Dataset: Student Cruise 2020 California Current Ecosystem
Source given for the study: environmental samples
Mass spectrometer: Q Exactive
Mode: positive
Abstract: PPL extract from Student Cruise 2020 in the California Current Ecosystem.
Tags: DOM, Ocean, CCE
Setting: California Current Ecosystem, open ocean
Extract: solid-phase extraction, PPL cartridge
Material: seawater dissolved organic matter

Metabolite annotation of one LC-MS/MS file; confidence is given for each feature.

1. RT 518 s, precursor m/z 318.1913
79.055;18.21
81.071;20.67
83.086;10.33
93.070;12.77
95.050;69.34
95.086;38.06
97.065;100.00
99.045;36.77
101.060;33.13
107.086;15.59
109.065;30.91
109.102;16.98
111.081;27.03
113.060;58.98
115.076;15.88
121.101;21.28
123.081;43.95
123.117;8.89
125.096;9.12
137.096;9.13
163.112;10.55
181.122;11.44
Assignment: Composition C15H28NO6+; not identified further.
Assigned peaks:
  79.055 C6H7+
  81.071 C6H9+
  83.086 C6H11+
  93.070 C7H9+
  95.050 C6H7O+
  95.086 C7H11+
  97.065 C6H9O+
  99.045 C5H7O2+
  101.060 C5H9O2+
  107.086 C8H11+
  109.065 C7H9O+
  109.102 C8H13+
  111.081 C7H11O+
  113.060 C6H9O2+
  115.076 C6H11O2+
  163.112 C11H15O+
  181.122 C11H17O2+

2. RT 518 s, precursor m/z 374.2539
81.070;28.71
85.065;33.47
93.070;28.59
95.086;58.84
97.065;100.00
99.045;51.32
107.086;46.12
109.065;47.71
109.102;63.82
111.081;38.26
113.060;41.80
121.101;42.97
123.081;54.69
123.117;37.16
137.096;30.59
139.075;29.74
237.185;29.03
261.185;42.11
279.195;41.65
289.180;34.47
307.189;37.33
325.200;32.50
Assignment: Ion C19H36NO6+, likely [M+NH4]+ of C19H32O6; structure open.
Assigned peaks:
  81.070 C6H9+
  85.065 C5H9O+
  93.070 C7H9+
  95.086 C7H11+
  97.065 C6H9O+
  99.045 C5H7O2+
  107.086 C8H11+
  109.065 C7H9O+
  109.102 C8H13+
  111.081 C7H11O+
  113.060 C6H9O2+
  139.075 C8H11O2+
  237.185 C15H25O2+
  261.185 C17H25O2+

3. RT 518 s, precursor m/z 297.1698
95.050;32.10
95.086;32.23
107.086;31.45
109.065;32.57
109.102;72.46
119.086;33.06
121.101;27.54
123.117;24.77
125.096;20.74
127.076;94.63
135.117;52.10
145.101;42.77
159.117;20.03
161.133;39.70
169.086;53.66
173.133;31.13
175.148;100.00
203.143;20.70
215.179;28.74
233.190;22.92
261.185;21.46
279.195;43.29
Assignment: Composition C16H25O5+; not identified further.
Assigned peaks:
  95.050 C6H7O+
  95.086 C7H11+
  107.086 C8H11+
  109.065 C7H9O+
  109.102 C8H13+
  119.086 C9H11+
  127.076 C7H11O2+
  145.101 C11H13+
  159.117 C12H15+
  161.133 C12H17+
  169.086 C9H13O3+
  173.133 C13H17+
  175.148 C13H19+
  203.143 C14H19O+ (loss of C2H6O4)

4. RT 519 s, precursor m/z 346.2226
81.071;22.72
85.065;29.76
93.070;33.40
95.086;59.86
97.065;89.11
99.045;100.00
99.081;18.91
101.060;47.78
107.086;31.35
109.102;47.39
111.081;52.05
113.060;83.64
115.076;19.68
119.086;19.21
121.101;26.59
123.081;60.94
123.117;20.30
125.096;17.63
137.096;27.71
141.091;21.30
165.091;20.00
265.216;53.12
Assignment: Composition C17H32NO6+; not identified further.
Assigned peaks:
  81.071 C6H9+
  85.065 C5H9O+
  93.070 C7H9+
  95.086 C7H11+
  97.065 C6H9O+
  99.045 C5H7O2+
  99.081 C6H11O+
  101.060 C5H9O2+
  107.086 C8H11+
  109.102 C8H13+
  111.081 C7H11O+
  113.060 C6H9O2+
  115.076 C6H11O2+
  119.086 C9H11+
  141.091 C8H13O2+
  165.091 C10H13O2+

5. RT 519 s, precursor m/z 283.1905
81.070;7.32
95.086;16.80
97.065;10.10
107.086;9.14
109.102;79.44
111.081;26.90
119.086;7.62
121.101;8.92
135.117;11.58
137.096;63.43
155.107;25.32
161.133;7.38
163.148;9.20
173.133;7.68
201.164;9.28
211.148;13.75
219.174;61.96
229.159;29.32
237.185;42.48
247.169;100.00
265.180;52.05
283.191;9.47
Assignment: Composition C16H27O4+; not identified further.
Assigned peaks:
  81.070 C6H9+
  95.086 C7H11+
  97.065 C6H9O+
  107.086 C8H11+
  109.102 C8H13+
  111.081 C7H11O+
  119.086 C9H11+
  155.107 C9H15O2+
  161.133 C12H17+
  163.148 C12H19+
  173.133 C13H17+
  201.164 C15H21+ (loss of CH6O4)
  211.148 C16H19+ (loss of H8O4)
  219.174 C15H23O+ (loss of CH2O2 + H2O)
  229.159 C16H21O+ (loss of 3 H2O)
  237.185 C15H25O2+ (loss of CH2O2)
  247.169 C16H23O2+ (loss of 2 H2O)
  265.180 C16H25O3+ (loss of H2O)
  283.191 C16H27O4+ precursor

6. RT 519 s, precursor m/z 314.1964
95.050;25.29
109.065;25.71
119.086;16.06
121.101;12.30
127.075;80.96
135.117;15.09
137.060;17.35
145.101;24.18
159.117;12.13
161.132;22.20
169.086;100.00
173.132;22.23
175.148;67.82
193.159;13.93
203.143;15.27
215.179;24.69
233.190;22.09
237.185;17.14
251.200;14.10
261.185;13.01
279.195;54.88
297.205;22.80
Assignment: Ion C16H28NO5+, likely [M+NH4]+ of C16H24O5; structure open.
Assigned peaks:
  95.050 C6H7O+
  109.065 C7H9O+
  119.086 C9H11+
  127.075 C7H11O2+
  137.060 C8H9O2+
  145.101 C11H13+
  159.117 C12H15+
  161.132 C12H17+
  169.086 C9H13O3+
  173.132 C13H17+
  175.148 C13H19+
  193.159 C13H21O+
  203.143 C14H19O+
  237.185 C15H25O2+ (loss of CH3NO3)

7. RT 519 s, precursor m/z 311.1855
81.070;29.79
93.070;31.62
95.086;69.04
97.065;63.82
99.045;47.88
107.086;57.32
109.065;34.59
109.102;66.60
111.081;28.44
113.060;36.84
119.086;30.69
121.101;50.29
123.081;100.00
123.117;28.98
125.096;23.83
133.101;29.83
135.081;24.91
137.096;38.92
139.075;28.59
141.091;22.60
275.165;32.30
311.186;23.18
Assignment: Composition C17H27O5+; not identified further.
Assigned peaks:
  81.070 C6H9+
  93.070 C7H9+
  95.086 C7H11+
  97.065 C6H9O+
  99.045 C5H7O2+
  107.086 C8H11+
  109.065 C7H9O+
  109.102 C8H13+
  111.081 C7H11O+
  113.060 C6H9O2+
  119.086 C9H11+
  139.075 C8H11O2+
  141.091 C8H13O2+
  275.165 C17H23O3+ (loss of 2 H2O)
  311.186 C17H27O5+ precursor

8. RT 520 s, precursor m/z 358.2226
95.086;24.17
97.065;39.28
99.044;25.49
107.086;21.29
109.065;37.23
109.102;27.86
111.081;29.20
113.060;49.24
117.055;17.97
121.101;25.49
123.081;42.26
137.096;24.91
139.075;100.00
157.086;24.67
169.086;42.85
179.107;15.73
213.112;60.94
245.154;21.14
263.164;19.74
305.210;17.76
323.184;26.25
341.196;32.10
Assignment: Ion C18H32NO6+, likely [M+NH4]+ of C18H28O6; structure open.
Assigned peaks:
  95.086 C7H11+
  97.065 C6H9O+
  99.044 C5H7O2+
  107.086 C8H11+
  109.065 C7H9O+
  109.102 C8H13+
  111.081 C7H11O+
  113.060 C6H9O2+
  117.055 C5H9O3+
  139.075 C8H11O2+
  157.086 C8H13O3+
  169.086 C9H13O3+
  179.107 C11H15O2+
  213.112 C11H17O4+
  245.154 C16H21O2+
  263.164 C16H23O3+ (loss of C2H9NO3)

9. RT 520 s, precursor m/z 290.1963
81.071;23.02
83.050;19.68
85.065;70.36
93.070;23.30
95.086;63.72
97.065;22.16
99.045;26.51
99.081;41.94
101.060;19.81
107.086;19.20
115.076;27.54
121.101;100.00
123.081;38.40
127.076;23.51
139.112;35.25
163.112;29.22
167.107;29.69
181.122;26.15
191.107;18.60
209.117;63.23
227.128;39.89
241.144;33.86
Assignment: Composition C14H28NO5+; not identified further.
Assigned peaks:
  81.071 C6H9+
  83.050 C5H7O+
  85.065 C5H9O+
  93.070 C7H9+
  95.086 C7H11+
  97.065 C6H9O+
  99.045 C5H7O2+
  99.081 C6H11O+
  101.060 C5H9O2+
  107.086 C8H11+
  115.076 C6H11O2+
  127.076 C7H11O2+
  139.112 C9H15O+
  163.112 C11H15O+
  181.122 C11H17O2+
  191.107 C12H15O2+ (loss of C2H13NO3)
  209.117 C12H17O3+ (loss of C2H11NO2)
  227.128 C12H19O4+ (loss of C2H9NO)
  241.144 C13H21O4+ (loss of CH7NO)

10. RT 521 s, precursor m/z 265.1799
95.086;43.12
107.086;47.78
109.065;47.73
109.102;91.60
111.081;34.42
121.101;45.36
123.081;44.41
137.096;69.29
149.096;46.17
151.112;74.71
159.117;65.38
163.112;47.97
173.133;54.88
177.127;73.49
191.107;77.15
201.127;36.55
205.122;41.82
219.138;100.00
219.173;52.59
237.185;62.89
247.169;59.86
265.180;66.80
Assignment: Composition C16H25O3+; not identified further.
Assigned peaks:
  95.086 C7H11+
  107.086 C8H11+
  109.065 C7H9O+
  109.102 C8H13+
  111.081 C7H11O+
  149.096 C10H13O+
  151.112 C10H15O+
  159.117 C12H15+
  163.112 C11H15O+
  173.133 C13H17+ (loss of C3H8O3)
  177.127 C12H17O+ (loss of C4H8O2)
  191.107 C12H15O2+ (loss of C4H10O)
  201.127 C14H17O+ (loss of C2H8O2)
  205.122 C13H17O2+ (loss of C3H8O)
  219.138 C14H19O2+ (loss of C2H6O)
  237.185 C15H25O2+ (loss of CO)
  247.169 C16H23O2+ (loss of H2O)
  265.180 C16H25O3+ precursor

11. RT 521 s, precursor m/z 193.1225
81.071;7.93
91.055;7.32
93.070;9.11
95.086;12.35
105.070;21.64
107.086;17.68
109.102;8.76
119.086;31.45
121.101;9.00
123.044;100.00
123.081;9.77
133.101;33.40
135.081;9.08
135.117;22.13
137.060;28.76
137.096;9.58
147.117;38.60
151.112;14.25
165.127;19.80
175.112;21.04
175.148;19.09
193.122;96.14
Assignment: Composition C12H17O2+; not identified further.
Assigned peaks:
  81.071 C6H9+
  91.055 C7H7+
  93.070 C7H9+
  95.086 C7H11+ (loss of C5H6O2)
  105.070 C8H9+ (loss of C4H8O2)
  107.086 C8H11+ (loss of C4H6O2)
  109.102 C8H13+ (loss of C4H4O2)
  119.086 C9H11+ (loss of C3H6O2)
  123.044 C7H7O2+ (loss of C5H10)
  137.060 C8H9O2+ (loss of C4H8)
  147.117 C11H15+ (loss of CH2O2)
  151.112 C10H15O+ (loss of C2H2O)
  165.127 C11H17O+ (loss of CO)
  175.112 C12H15O+ (loss of H2O)
  193.122 C12H17O2+ precursor

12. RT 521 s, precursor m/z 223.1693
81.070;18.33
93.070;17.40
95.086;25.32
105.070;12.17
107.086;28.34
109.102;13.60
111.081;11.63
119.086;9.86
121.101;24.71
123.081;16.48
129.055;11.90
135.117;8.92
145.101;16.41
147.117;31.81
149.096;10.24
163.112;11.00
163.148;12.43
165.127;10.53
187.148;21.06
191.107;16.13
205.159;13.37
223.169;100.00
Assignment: Composition C14H23O2+; not identified further.
Assigned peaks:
  81.070 C6H9+
  93.070 C7H9+
  95.086 C7H11+
  105.070 C8H9+
  107.086 C8H11+
  109.102 C8H13+
  111.081 C7H11O+
  119.086 C9H11+
  145.101 C11H13+ (loss of C3H10O2)
  147.117 C11H15+ (loss of C3H8O2)
  149.096 C10H13O+ (loss of C4H10O)
  163.112 C11H15O+ (loss of C3H8O)
  163.148 C12H19+ (loss of C2H4O2)
  165.127 C11H17O+ (loss of C3H6O)
  187.148 C14H19+ (loss of 2 H2O)
  205.159 C14H21O+ (loss of H2O)
  223.169 C14H23O2+ precursor

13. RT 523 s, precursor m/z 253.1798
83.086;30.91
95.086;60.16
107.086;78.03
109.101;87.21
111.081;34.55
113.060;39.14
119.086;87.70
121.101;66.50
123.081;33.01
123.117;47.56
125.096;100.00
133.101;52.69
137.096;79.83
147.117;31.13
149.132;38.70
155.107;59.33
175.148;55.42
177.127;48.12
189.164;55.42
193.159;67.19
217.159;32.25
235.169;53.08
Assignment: Composition C15H25O3+; not identified further.
Assigned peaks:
  83.086 C6H11+
  95.086 C7H11+
  107.086 C8H11+
  109.101 C8H13+
  111.081 C7H11O+
  113.060 C6H9O2+
  119.086 C9H11+
  147.117 C11H15+
  149.132 C11H17+
  155.107 C9H15O2+ (loss of C6H10O)
  175.148 C13H19+ (loss of C2H6O3)
  177.127 C12H17O+ (loss of C3H8O2)
  189.164 C14H21+ (loss of CH2O2 + H2O)
  193.159 C13H21O+ (loss of C2H4O2)
  217.159 C15H21O+ (loss of 2 H2O)
  235.169 C15H23O2+ (loss of H2O)

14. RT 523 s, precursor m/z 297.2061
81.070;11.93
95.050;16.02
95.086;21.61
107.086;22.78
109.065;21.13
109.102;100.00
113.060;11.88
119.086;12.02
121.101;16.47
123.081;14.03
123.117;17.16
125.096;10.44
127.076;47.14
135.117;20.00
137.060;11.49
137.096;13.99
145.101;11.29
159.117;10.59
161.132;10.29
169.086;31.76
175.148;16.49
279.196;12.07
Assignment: Level 3: related to the [M+H]+ ion of Walleminone, C=C1CC(O)C(O)C(C)C(=O)CC2C1CC2(C)C, with +C2H4O (+44.0262 Da). That gives C17H28O4 ([M+H]+). The scaffold is a hypothesis.
Assigned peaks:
  81.070 C6H9+
  95.050 C6H7O+
  95.086 C7H11+
  107.086 C8H11+
  109.065 C7H9O+
  109.102 C8H13+
  119.086 C9H11+
  127.076 C7H11O2+
  145.101 C11H13+
  161.132 C12H17+
  169.086 C9H13O3+
  175.148 C13H19+
  279.196 C17H27O3+ (loss of H2O)

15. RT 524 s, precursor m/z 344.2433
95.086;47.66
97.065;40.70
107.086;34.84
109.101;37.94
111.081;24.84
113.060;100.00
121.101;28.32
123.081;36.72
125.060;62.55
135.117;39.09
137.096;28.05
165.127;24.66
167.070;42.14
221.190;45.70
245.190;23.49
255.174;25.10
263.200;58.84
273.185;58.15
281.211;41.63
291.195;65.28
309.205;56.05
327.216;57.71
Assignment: Ion C18H34NO5+, likely [M+NH4]+ of C18H30O5; structure open.
Assigned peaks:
  95.086 C7H11+
  97.065 C6H9O+
  107.086 C8H11+
  109.101 C8H13+
  111.081 C7H11O+
  113.060 C6H9O2+
  125.060 C7H9O2+
  165.127 C11H17O+
  167.070 C9H11O3+
  221.190 C15H25O+
  245.190 C17H25O+ (loss of CH9NO4)
  255.174 C18H23O+ (loss of H11NO4)
  263.200 C17H27O2+ (loss of CH7NO3)
  273.185 C18H25O2+ (loss of H9NO3)

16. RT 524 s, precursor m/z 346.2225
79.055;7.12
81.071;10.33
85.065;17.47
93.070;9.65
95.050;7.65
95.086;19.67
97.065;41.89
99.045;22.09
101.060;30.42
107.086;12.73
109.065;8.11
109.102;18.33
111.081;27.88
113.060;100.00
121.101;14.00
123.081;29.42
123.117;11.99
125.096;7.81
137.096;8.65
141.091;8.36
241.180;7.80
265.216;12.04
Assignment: Composition C17H32NO6+; not identified further.
Assigned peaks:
  79.055 C6H7+
  81.071 C6H9+
  85.065 C5H9O+
  93.070 C7H9+
  95.050 C6H7O+
  95.086 C7H11+
  97.065 C6H9O+
  99.045 C5H7O2+
  101.060 C5H9O2+
  107.086 C8H11+
  109.065 C7H9O+
  109.102 C8H13+
  111.081 C7H11O+
  113.060 C6H9O2+
  141.091 C8H13O2+
  241.180 C14H25O3+

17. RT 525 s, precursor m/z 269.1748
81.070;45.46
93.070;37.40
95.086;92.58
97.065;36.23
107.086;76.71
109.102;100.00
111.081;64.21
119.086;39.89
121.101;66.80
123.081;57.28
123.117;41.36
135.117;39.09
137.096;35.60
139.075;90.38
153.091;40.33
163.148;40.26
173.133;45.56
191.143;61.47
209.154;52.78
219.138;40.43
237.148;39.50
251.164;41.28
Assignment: Composition C15H25O4+; not identified further.
Assigned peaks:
  81.070 C6H9+
  93.070 C7H9+
  95.086 C7H11+
  97.065 C6H9O+
  107.086 C8H11+
  109.102 C8H13+
  111.081 C7H11O+
  119.086 C9H11+
  139.075 C8H11O2+
  153.091 C9H13O2+
  163.148 C12H19+
  173.133 C13H17+ (loss of C2H8O4)
  191.143 C13H19O+ (loss of C2H6O3)
  209.154 C13H21O2+ (loss of C2H4O2)
  219.138 C14H19O2+ (loss of CH6O2)
  237.148 C14H21O3+ (loss of CH4O)

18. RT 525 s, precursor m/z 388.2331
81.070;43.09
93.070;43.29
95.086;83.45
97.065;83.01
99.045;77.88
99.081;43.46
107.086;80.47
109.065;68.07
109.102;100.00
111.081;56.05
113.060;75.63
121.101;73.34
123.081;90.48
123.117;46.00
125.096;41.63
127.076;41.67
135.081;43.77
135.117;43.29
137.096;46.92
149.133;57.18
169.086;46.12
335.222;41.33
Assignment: Ion formula probably C19H34NO7+.
Assigned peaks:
  81.070 C6H9+
  93.070 C7H9+
  95.086 C7H11+
  97.065 C6H9O+
  99.045 C5H7O2+
  99.081 C6H11O+
  107.086 C8H11+
  109.065 C7H9O+
  109.102 C8H13+
  111.081 C7H11O+
  113.060 C6H9O2+
  127.076 C7H11O2+
  149.133 C11H17+
  169.086 C9H13O3+

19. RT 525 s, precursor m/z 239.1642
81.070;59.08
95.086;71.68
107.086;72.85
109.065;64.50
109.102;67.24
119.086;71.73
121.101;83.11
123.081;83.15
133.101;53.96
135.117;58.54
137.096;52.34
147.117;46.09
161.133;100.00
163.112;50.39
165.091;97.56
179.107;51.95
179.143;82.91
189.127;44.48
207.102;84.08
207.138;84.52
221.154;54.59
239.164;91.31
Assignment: Level 3: related to the [M+H]+ ion of Methyl jasmonate, CCC=CCC1C(=O)CCC1CC(=O)OC, with +CH2 (+14.0157 Da). Ion C14H23O3+, neutral C14H22O3. The scaffold is a hypothesis.
Assigned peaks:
  81.070 C6H9+
  95.086 C7H11+
  107.086 C8H11+
  109.065 C7H9O+
  109.102 C8H13+
  119.086 C9H11+
  147.117 C11H15+ (loss of C3H8O3)
  161.133 C12H17+ (loss of C2H6O3)
  163.112 C11H15O+ (loss of C3H8O2)
  165.091 C10H13O2+ (loss of C4H10O)
  179.107 C11H15O2+ (loss of C3H8O)
  179.143 C12H19O+ (loss of C2H4O2)
  189.127 C13H17O+ (loss of CH6O2)
  207.138 C13H19O2+ (loss of CH4O)
  221.154 C14H21O2+ (loss of H2O)
  239.164 C14H23O3+ precursor

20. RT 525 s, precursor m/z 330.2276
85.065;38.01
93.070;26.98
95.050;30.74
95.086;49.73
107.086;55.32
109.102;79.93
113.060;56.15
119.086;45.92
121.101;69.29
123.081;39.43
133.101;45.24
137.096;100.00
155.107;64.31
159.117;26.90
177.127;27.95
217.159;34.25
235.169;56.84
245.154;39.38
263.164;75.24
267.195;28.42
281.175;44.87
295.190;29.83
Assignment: Ion C17H32NO5+, likely [M+NH4]+ of C17H28O5; structure open.
Assigned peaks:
  85.065 C5H9O+
  93.070 C7H9+
  95.050 C6H7O+
  95.086 C7H11+
  107.086 C8H11+
  109.102 C8H13+
  113.060 C6H9O2+
  119.086 C9H11+
  155.107 C9H15O2+
  159.117 C12H15+
  177.127 C12H17O+
  217.159 C15H21O+
  235.169 C15H23O2+ (loss of C2H9NO3)
  245.154 C16H21O2+ (loss of CH11NO3)
  263.164 C16H23O3+ (loss of CH9NO2)
  267.195 C16H27O3+ (loss of CH5NO2)
  281.175 C16H25O4+ (loss of CH7NO)
Possible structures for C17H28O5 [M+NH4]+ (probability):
  CCC1OC2(CCC1=O)OC(C(C)C(=O)OC)C(C)CC2C: 6%
  COC1OC2OC3(C)CCC4C(C)CCC(C1(C)C)C24OO3: 6%
  COC1OC2OC3(C)CCCC4C(C)CCC(C1C)C24OO3: 5%
  COC1OC2OC3(C)CCC4C(C)CCC(C)(C1C)C24OO3: 4%
  other: 79%

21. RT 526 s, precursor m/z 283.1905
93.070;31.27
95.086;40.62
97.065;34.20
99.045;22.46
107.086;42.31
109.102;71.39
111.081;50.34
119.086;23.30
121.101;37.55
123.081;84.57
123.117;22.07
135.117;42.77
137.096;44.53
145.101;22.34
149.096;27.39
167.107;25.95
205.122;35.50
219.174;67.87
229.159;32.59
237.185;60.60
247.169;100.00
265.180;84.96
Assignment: Composition C16H27O4+; not identified further.
Assigned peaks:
  93.070 C7H9+
  95.086 C7H11+
  97.065 C6H9O+
  99.045 C5H7O2+
  107.086 C8H11+
  109.102 C8H13+
  111.081 C7H11O+
  119.086 C9H11+
  145.101 C11H13+
  149.096 C10H13O+
  167.107 C10H15O2+
  205.122 C13H17O2+ (loss of C3H10O2)
  219.174 C15H23O+ (loss of CH2O2 + H2O)
  229.159 C16H21O+ (loss of 3 H2O)
  237.185 C15H25O2+ (loss of CH2O2)
  247.169 C16H23O2+ (loss of 2 H2O)
  265.180 C16H25O3+ (loss of H2O)

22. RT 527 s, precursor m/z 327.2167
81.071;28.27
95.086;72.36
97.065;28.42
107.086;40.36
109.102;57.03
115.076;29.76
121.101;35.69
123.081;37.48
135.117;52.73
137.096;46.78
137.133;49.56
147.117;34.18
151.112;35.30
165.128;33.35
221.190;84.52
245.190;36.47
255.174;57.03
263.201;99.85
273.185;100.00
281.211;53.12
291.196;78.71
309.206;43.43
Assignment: Composition C18H31O5+; not identified further.
Assigned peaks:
  81.071 C6H9+
  95.086 C7H11+
  97.065 C6H9O+
  107.086 C8H11+
  109.102 C8H13+
  115.076 C6H11O2+
  137.133 C10H17+
  147.117 C11H15+
  151.112 C10H15O+
  165.128 C11H17O+
  221.190 C15H25O+
  245.190 C17H25O+ (loss of CH6O4)
  255.174 C18H23O+ (loss of H8O4)
  263.201 C17H27O2+ (loss of CH2O2 + H2O)
  273.185 C18H25O2+ (loss of 3 H2O)
  281.211 C17H29O3+ (loss of CH2O2)
  291.196 C18H27O3+ (loss of 2 H2O)

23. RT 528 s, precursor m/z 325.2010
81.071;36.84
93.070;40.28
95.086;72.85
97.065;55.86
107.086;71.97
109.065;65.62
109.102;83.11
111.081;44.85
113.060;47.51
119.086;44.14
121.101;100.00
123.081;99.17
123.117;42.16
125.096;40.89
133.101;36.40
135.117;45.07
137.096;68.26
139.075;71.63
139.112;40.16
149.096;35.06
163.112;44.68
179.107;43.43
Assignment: Composition C18H29O5+; not identified further.
Assigned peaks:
  81.071 C6H9+
  93.070 C7H9+
  95.086 C7H11+
  97.065 C6H9O+
  107.086 C8H11+
  109.065 C7H9O+
  109.102 C8H13+
  111.081 C7H11O+
  113.060 C6H9O2+
  119.086 C9H11+
  139.075 C8H11O2+
  139.112 C9H15O+
  149.096 C10H13O+
  163.112 C11H15O+
  179.107 C11H15O2+

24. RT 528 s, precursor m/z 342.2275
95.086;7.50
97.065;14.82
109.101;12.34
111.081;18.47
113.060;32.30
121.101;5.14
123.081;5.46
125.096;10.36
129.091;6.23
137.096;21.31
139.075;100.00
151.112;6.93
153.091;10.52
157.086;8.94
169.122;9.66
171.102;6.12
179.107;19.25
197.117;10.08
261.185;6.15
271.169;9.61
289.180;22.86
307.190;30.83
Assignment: Ion C18H32NO5+, likely [M+NH4]+ of C18H28O5; structure open.
Assigned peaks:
  95.086 C7H11+
  97.065 C6H9O+
  109.101 C8H13+
  111.081 C7H11O+
  113.060 C6H9O2+
  129.091 C7H13O2+
  139.075 C8H11O2+
  151.112 C10H15O+
  153.091 C9H13O2+
  157.086 C8H13O3+
  169.122 C10H17O2+
  171.102 C9H15O3+
  179.107 C11H15O2+
  197.117 C11H17O3+
  261.185 C17H25O2+ (loss of CH7NO3)
  271.169 C18H23O2+ (loss of H9NO3)

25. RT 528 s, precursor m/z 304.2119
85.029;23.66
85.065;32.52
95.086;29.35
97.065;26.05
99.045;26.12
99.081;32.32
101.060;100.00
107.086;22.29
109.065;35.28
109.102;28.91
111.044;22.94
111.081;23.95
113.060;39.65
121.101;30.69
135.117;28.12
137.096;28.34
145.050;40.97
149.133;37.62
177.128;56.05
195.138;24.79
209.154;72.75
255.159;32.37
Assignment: Composition C15H30NO5+; not identified further.
Assigned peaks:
  85.029 C4H5O2+
  85.065 C5H9O+
  95.086 C7H11+
  97.065 C6H9O+
  99.045 C5H7O2+
  99.081 C6H11O+
  101.060 C5H9O2+
  107.086 C8H11+
  109.065 C7H9O+
  109.102 C8H13+
  111.044 C6H7O2+
  111.081 C7H11O+
  113.060 C6H9O2+
  145.050 C6H9O4+
  149.133 C11H17+
  177.128 C12H17O+
  195.138 C12H19O2+
  209.154 C13H21O2+ (loss of C2H9NO3)
  255.159 C14H23O4+ (loss of CH7NO)
